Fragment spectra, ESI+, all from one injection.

{"spectrum_id": 1, "charge": "1+", "pepmass": 277.2155, "m_z": [105.070,107.085,109.064,109.101,111.079,115.054,117.070,119.085,121.063,123.079,131.086,135.081,142.077,145.102,149.023,149.097,150.024,157.079,169.099,171.856,173.023,179.086], "rel_int": [999,219,323,243,186,197,229,405,124,169,405,178,174,161,174,122,144,132,156,130,110,148], "annotation": ["C8H9+ loss of C10H20O2","C8H11+ loss of C10H18O2","C7H9O+ loss of C11H20O","C8H13+ loss of C10H16O2","C7H11O+ loss of C11H18O","C9H7+ loss of C9H22O2","C9H9+ loss of C9H20O2","C9H11+ loss of C9H18O2","C8H9O+ loss of C10H20O","C8H11O+ loss of C10H18O","C10H11+ loss of C8H18O2","","C11H10+•","","","","","","","","",""]}
Annotation: Ion formula C18H29O2+; adduct and structure open. (p = 0.98). Retention time: 7.3 min.

{"spectrum_id": 2, "charge": "1+", "pepmass": 277.2155, "m_z": [100.933,105.069,107.049,107.085,108.056,109.064,109.101,116.062,117.070,119.084,121.046,123.116,129.069,130.075,131.085,141.068,147.079,149.097,151.110,156.092,159.113,171.114], "rel_int": [93,999,94,366,51,139,120,145,74,307,76,61,211,68,195,136,92,56,122,52,51,58], "annotation": ["","C8H9+ loss of C10H20O2","C7H7O+ loss of C11H22O","C8H11+ loss of C10H18O2","","C7H9O+ loss of C11H20O","C8H13+ loss of C10H16O2","C9H8+•","C9H9+ loss of C9H20O2","C9H11+ loss of C9H18O2","","C9H15+ loss of C9H14O2","C10H9+ loss of C8H20O2","","C10H11+ loss of C8H18O2","","C10H11O+ loss of C8H18O","","","","",""]}
Annotation: Ion formula C18H29O2+; adduct and structure open. Class: Prenol lipids. (p = 1.00). Retention time: 7.3 min.

{"spectrum_id": 3, "charge": "1+", "pepmass": 277.2155, "m_z": [105.070,107.086,109.064,109.101,111.080,117.070,118.079,119.085,120.042,121.100,128.061,129.068,130.078,131.086,133.102,137.096,140.962,144.092,145.102,147.116,163.111,185.130], "rel_int": [999,584,205,150,68,118,57,288,63,129,83,148,69,88,88,107,54,59,54,128,193,95], "annotation": ["C8H9+ loss of C10H20O2","C8H11+ loss of C10H18O2","C7H9O+ loss of C11H20O","C8H13+ loss of C10H16O2","C7H11O+ loss of C11H18O","","","C9H11+ loss of C9H18O2","","","","","","","","C9H13O+ loss of C9H16O","","","","C11H15+ loss of C7H14O2","C11H15O+ loss of C7H14O",""]}
Annotation: Ion formula C18H29O2+; adduct and structure open. Class: Prenol lipids. (p = 1.00). Retention time: 7.4 min.

{"spectrum_id": 4, "charge": "1+", "pepmass": 277.2155, "m_z": [105.069,107.047,107.085,108.019,109.065,112.038,117.069,119.084,121.100,123.079,123.116,129.067,135.078,136.961,142.075,142.940,143.085,147.116,161.096,163.110,179.143,221.058], "rel_int": [999,399,893,181,225,221,349,325,570,135,325,261,144,159,128,205,147,252,117,259,127,288], "annotation": ["C8H9+ loss of C10H20O2","","C8H11+ loss of C10H18O2","","C7H9O+ loss of C11H20O","","C9H9+ loss of C9H20O2","C9H11+ loss of C9H18O2","","C8H11O+ loss of C10H18O","C9H15+ loss of C9H14O2","","","","","","C11H11+ loss of C7H18O2","C11H15+ loss of C7H14O2","C11H13O+ loss of C7H16O","C11H15O+ loss of C7H14O","C12H19O+ loss of C6H10O",""]}
Annotation: Ion formula C18H29O2+; adduct and structure open. (p = 0.99). Retention time: 7.4 min.

{"spectrum_id": 5, "charge": "1+", "pepmass": 277.2155, "m_z": [105.070,107.047,107.085,115.052,117.070,119.084,121.099,123.079,124.990,127.014,127.054,128.061,131.084,135.082,142.077,143.086,147.116,148.086,152.033,161.096,173.095,183.077], "rel_int": [999,261,629,225,520,482,221,299,215,199,167,262,193,134,289,161,238,143,117,115,127,134], "annotation": ["C8H9+ loss of C10H20O2","","C8H11+ loss of C10H18O2","","C9H9+ loss of C9H20O2","C9H11+ loss of C9H18O2","","","","","C10H7+ loss of C8H22O2","C10H8+•","C10H11+ loss of C8H18O2","","C11H10+•","","C11H15+ loss of C7H14O2","","","C11H13O+ loss of C7H16O","",""]}
Annotation: Ion formula C18H29O2+; adduct and structure open. (p = 0.99). Retention time: 7.4 min.
Structure candidates for C18H28O2 [M+H]+, most likely first: 0.23 19-Nor-5-androstenediol, CC12CCC3C4CCC(O)CC4=CCC3C1CCC2O; 0.09 19 norandrosterone, CC12CCC3C4CCC(O)CC4CCC3C1CCC2=O; 0.08 CC12CCC3C4=C(CCC3C1CCC2O)CC(O)CC4; 0.03 C=C1C(O)CCC2C1CCC1CC(C)(C3CO3)CCC12; 0.57 none of these

{"spectrum_id": 6, "charge": "1+", "pepmass": 309.2054, "m_z": [103.056,105.070,107.049,107.085,109.065,109.101,111.042,117.069,119.085,121.100,123.080,128.060,131.083,133.065,133.102,138.052,141.071,149.095,156.092,168.093,175.076,210.118], "rel_int": [120,999,320,473,94,148,146,94,173,139,260,196,184,119,221,90,153,70,166,77,74,93], "annotation": ["","C8H9+","C7H7O+","C8H11+","C7H9O+","C8H13+","","C9H9+ loss of C9H20O4","C9H11+ loss of C9H18O4","","C8H11O+ loss of C10H18O3","","","C9H9O+ loss of C9H20O3","","","","C10H13O+ loss of C8H16O3","C12H12+•","","",""]}
Annotation: Ion formula C18H29O4+; adduct and structure open. (p = 1.00). Retention time: 7.5 min.

{"spectrum_id": 7, "charge": "1+", "pepmass": 309.2054, "m_z": [103.052,105.069,107.049,107.086,109.064,111.078,117.070,119.084,121.100,122.030,123.080,125.096,128.062,130.049,135.078,137.060,137.095,141.069,145.098,147.119,203.033,236.041], "rel_int": [191,999,826,397,335,141,325,544,536,131,308,159,155,337,132,363,180,221,188,180,182,166], "annotation": ["","C8H9+","C7H7O+","C8H11+","C7H9O+","","C9H9+ loss of C9H20O4","C9H11+ loss of C9H18O4","","","C8H11O+ loss of C10H18O3","C8H13O+ loss of C10H16O3","C10H8+•","","","C8H9O2+ loss of C10H20O2","C9H13O+ loss of C9H16O3","C11H9+ loss of C7H20O4","","","",""]}
Annotation: Ion formula C18H29O4+; adduct and structure open. (p = 0.97). Retention time: 7.5 min.

{"spectrum_id": 8, "charge": "1+", "pepmass": 273.1845, "m_z": [103.053,105.069,107.047,115.055,116.062,118.075,119.084,121.028,128.060,129.070,131.086,133.065,133.101,138.091,141.070,143.086,147.079,155.083,165.068,172.088,172.111,185.081], "rel_int": [125,999,147,130,87,73,260,187,327,170,290,155,152,149,128,75,95,87,81,98,126,73], "annotation": ["","C8H9+ loss of C10H16O2","","","","","C9H11+ loss of C9H14O2","C7H5O2+ loss of C11H20","","C10H9+ loss of C8H16O2","C10H11+ loss of C8H14O2","C9H9O+ loss of C9H16O","","","C11H9+ loss of C7H16O2","","C10H11O+ loss of C8H14O","","","","",""]}
Annotation: Ion formula C18H25O2+; adduct and structure open. (p = 0.93). Retention time: 7.5 min.

{"spectrum_id": 9, "charge": "1+", "pepmass": 273.1845, "m_z": [103.054,105.070,107.049,107.085,112.024,115.055,117.070,119.047,119.085,121.027,127.006,127.053,128.061,129.070,130.075,131.086,145.064,146.072,149.098,155.087,165.070,184.050], "rel_int": [128,999,539,184,250,128,702,146,407,165,147,133,292,477,150,125,138,131,130,128,158,131], "annotation": ["C8H7+ loss of C10H18O2","C8H9+ loss of C10H16O2","C7H7O+ loss of C11H18O","C8H11+ loss of C10H14O2","","","","","C9H11+ loss of C9H14O2","C7H5O2+ loss of C11H20","","C10H7+ loss of C8H18O2","C10H8+•","","","","C10H9O+ loss of C8H16O","C10H10O+•","","","",""]}
Annotation: Ion formula C18H25O2+; adduct and structure open. (p = 1.00). Retention time: 7.5 min.

{"spectrum_id": 10, "charge": "1+", "pepmass": 273.1845, "m_z": [104.062,105.069,107.049,109.065,115.053,117.068,119.085,121.102,127.053,128.061,129.071,130.076,131.047,133.064,133.101,141.069,142.078,145.100,154.078,161.095,168.093,181.064], "rel_int": [122,999,259,143,239,593,464,128,169,397,193,218,136,172,143,335,330,138,177,144,138,127], "annotation": ["C8H8+•","C8H9+ loss of C10H16O2","C7H7O+ loss of C11H18O","C7H9O+ loss of C11H16O","C9H7+ loss of C9H18O2","","C9H11+ loss of C9H14O2","","C10H7+ loss of C8H18O2","C10H8+•","","C10H10+•","","C9H9O+ loss of C9H16O","","C11H9+ loss of C7H16O2","C11H10+•","C11H13+ loss of C7H12O2","C12H10+•","C11H13O+ loss of C7H12O","C13H12+•",""]}
Annotation: Ion formula C18H25O2+; adduct and structure open. (p = 1.00). Retention time: 7.5 min.

{"spectrum_id": 11, "charge": "1+", "pepmass": 273.1845, "m_z": [103.053,105.070,107.049,107.085,109.064,115.052,116.047,116.063,117.070,118.918,119.085,121.099,123.082,128.061,129.068,130.079,131.085,133.101,167.086,172.024,173.092,200.159], "rel_int": [201,999,162,278,187,293,231,201,243,182,479,214,199,310,236,163,308,380,293,180,165,342], "annotation": ["C8H7+ loss of C10H18O2","C8H9+ loss of C10H16O2","C7H7O+ loss of C11H18O","C8H11+ loss of C10H14O2","C7H9O+ loss of C11H16O","","","","C9H9+ loss of C9H16O2","","C9H11+ loss of C9H14O2","","","C10H8+•","C10H9+ loss of C8H16O2","","C10H11+ loss of C8H14O2","","","","",""]}
Annotation: Ion formula C18H25O2+; adduct and structure open. (p = 0.93). Retention time: 7.6 min.

{"spectrum_id": 12, "charge": "1+", "pepmass": 189.0543, "m_z": [101.038,102.045,103.054,105.066,115.052,117.033,117.070,118.040,128.060,129.033,130.900,145.027,146.035,147.041], "rel_int": [433,564,99,65,159,40,126,201,18,999,27,217,104,28], "annotation": ["C8H5+ loss of C3H4O3","C8H6+•","C8H7+ loss of C3H2O3","","","C8H5O+ loss of C3H4O2","C9H9+ loss of C2O3","C8H6O+•","","C9H5O+ loss of C2H4O2","","C9H5O2+ loss of C2H4O","C9H6O2+•",""]}
Annotation: Ion formula C11H9O3+; adduct and structure open. (p = 1.00). Retention time: 7.6 min.

{"spectrum_id": 13, "charge": "1+", "pepmass": 274.0859, "m_z": [104.055,123.045,163.100,189.068,190.078,191.084,200.061,201.070,203.072,216.081,217.087,218.095,227.072,228.079,231.068,243.067,244.076,245.082,246.092,247.073,255.069,256.074], "rel_int": [20,21,25,90,84,47,140,999,106,123,196,174,74,200,35,24,74,63,57,61,31,257], "annotation": ["","","","C15H9+ loss of C3H3NO2","","C15H11+ loss of C3HNO2","","C16H9+ loss of C2H3NO2","","","C16H11N+•","C16H12N+ loss of C2O2","","C17H10N+ loss of CH2O2","","","","","","","","C18H10NO+ loss of H2O"]}
Annotation: Likely formula C18H11NO2 ([M+H]+, ion C18H12NO2+). (p = 0.93). Retention time: 7.6 min.

{"spectrum_id": 14, "charge": "1+", "pepmass": 274.0859, "m_z": [115.052,119.085,142.076,165.069,181.065,189.069,190.077,200.061,201.069,202.064,203.071,216.081,217.088,218.094,219.080,228.079,229.088,244.076,246.089,247.077,255.065,256.075], "rel_int": [66,108,82,86,111,125,230,78,999,103,130,102,449,228,222,369,99,86,59,78,93,588], "annotation": ["","","","C13H9+ loss of C5H3NO2","C13H9O+ loss of C5H3NO","C15H9+ loss of C3H3NO2","C15H10+•","","C16H9+ loss of C2H3NO2","C15H8N+ loss of C3H4O2","","","C16H11N+•","","C16H11O+ loss of C2HNO","C17H10N+ loss of CH2O2","","","","","","C18H10NO+ loss of H2O"]}
Annotation: Likely formula C18H11NO2 ([M+H]+, ion C18H12NO2+). (p = 0.92). Retention time: 7.7 min.

{"spectrum_id": 15, "charge": "1+", "pepmass": 309.2054, "m_z": [105.069,107.049,107.085,109.065,109.101,111.078,116.060,117.067,119.084,123.044,123.078,128.060,129.067,131.085,133.100,137.095,143.085,145.102,157.065,157.100,166.093,181.067], "rel_int": [999,441,791,408,320,216,184,863,386,258,419,179,236,576,357,307,291,209,233,271,208,199], "annotation": ["C8H9+","C7H7O+","C8H11+","C7H9O+","C8H13+","","","","C9H11+ loss of C9H18O4","C7H7O2+ loss of C11H22O2","","","","C10H11+ loss of C8H18O4","","C9H13O+ loss of C9H16O3","C11H11+ loss of C7H18O4","","","C12H13+ loss of C6H16O4","",""]}
Annotation: Ion formula C18H29O4+; adduct and structure open. (p = 1.00). Retention time: 7.7 min.

{"spectrum_id": 16, "charge": "1+", "pepmass": 309.2054, "m_z": [101.058,105.070,107.049,107.085,109.064,115.052,116.063,119.084,122.986,133.101,134.061,135.115,142.075,143.085,146.111,147.079,147.116,163.007,163.072,165.071,166.077,257.150], "rel_int": [145,999,174,427,302,158,137,410,140,363,253,116,147,97,115,106,116,100,121,205,156,140], "annotation": ["","C8H9+","C7H7O+","C8H11+","C7H9O+","","","C9H11+ loss of C9H18O4","","","","C10H15+ loss of C8H14O4","","C11H11+ loss of C7H18O4","","C10H11O+ loss of C8H18O3","C11H15+ loss of C7H14O4","","","","C13H10+•",""]}
Annotation: Ion formula C18H29O4+; adduct and structure open. (p = 0.99). Retention time: 7.7 min.

{"spectrum_id": 17, "charge": "1+", "pepmass": 317.2107, "m_z": [105.069,109.062,113.095,117.070,119.085,123.078,123.117,133.100,141.068,145.099,153.068,157.096,161.059,169.098,183.102,192.092,197.136,209.096,215.142,229.050,231.138,251.142], "rel_int": [681,240,103,239,999,445,98,456,226,408,74,302,279,381,541,159,152,249,87,133,189,127], "annotation": ["C8H9+","","C7H13O+","C9H9+","C9H11+ loss of C11H18O3","","C9H15+ loss of C11H14O3","","","","","","C10H9O2+ loss of C10H20O","","C10H15O3+ loss of C10H14","","","","C15H19O+ loss of C5H10O2","","","C18H19O+ loss of C2H10O2"]}
Annotation: Ion formula C20H29O3+; adduct and structure open. (p = 0.99). Retention time: 7.7 min.

{"spectrum_id": 18, "charge": "1+", "pepmass": 189.0543, "m_z": [101.038,102.045,103.055,105.020,105.069,107.074,117.069,118.040,118.079,119.084,127.052,128.060,129.033,129.071,131.086,141.070,145.027,146.085], "rel_int": [999,795,197,127,327,60,579,419,304,61,211,318,599,421,198,359,639,48], "annotation": ["C8H5+ loss of C3H4O3","","","","C8H9+ loss of C3O3","","C9H9+ loss of C2O3","C8H6O+•","","","","","C9H5O+ loss of C2H4O2","","","","C9H5O2+ loss of C2H4O",""]}
Annotation: Ion formula C11H9O3+; adduct and structure open. (p = 1.00). Retention time: 7.7 min.

{"spectrum_id": 19, "charge": "1+", "pepmass": 439.3560, "m_z": [105.069,107.085,109.100,119.085,121.100,133.101,135.118,137.131,141.070,144.093,145.099,147.116,149.132,159.116,160.087,161.132,163.150,175.148,189.163,191.179,201.163,203.179], "rel_int": [328,901,488,999,752,533,336,185,156,136,165,685,171,212,114,324,126,225,800,168,149,719], "annotation": ["C8H9+","C8H11+","C8H13+","C9H11+","","","","C10H17+","C11H9+","C11H12+•","","C11H15+","C11H17+","C12H15+","C11H12O+•","C12H17+","","C13H19+","C14H21+","C14H23+","C15H21+","C15H23+"]}
Annotation: Ion formula C30H47O2+; adduct and structure open. (p = 1.00). Retention time: 7.7 min.

{"spectrum_id": 20, "charge": "1+", "pepmass": 189.0543, "m_z": [101.038,102.044,103.054,105.069,109.029,115.053,117.070,118.041,119.084,128.063,129.033,131.066,132.057,141.066,145.027,146.032,159.045], "rel_int": [999,246,234,65,29,122,219,425,62,29,697,65,34,32,297,49,82], "annotation": ["C8H5+ loss of C3H4O3","","C8H7+ loss of C3H2O3","C8H9+ loss of C3O3","","","C9H9+ loss of C2O3","C8H6O+•","","","C9H5O+ loss of C2H4O2","","","","C9H5O2+ loss of C2H4O","",""]}
Annotation: Ion formula C11H9O3+; adduct and structure open. (p = 1.00). Retention time: 7.7 min.

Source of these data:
Organism or sample type: Oldenlandia diffusa
Instrument: 6545 Q-TOF LC/MS
Preparation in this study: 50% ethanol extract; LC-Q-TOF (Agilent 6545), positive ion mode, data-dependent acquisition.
Sample metadata: extract: 50% ethanol; material: herbal medicine (traditional Chinese medicine) extract
Dataset: TCM BHSSC 50% EtOH extract Positive ion data
Accession: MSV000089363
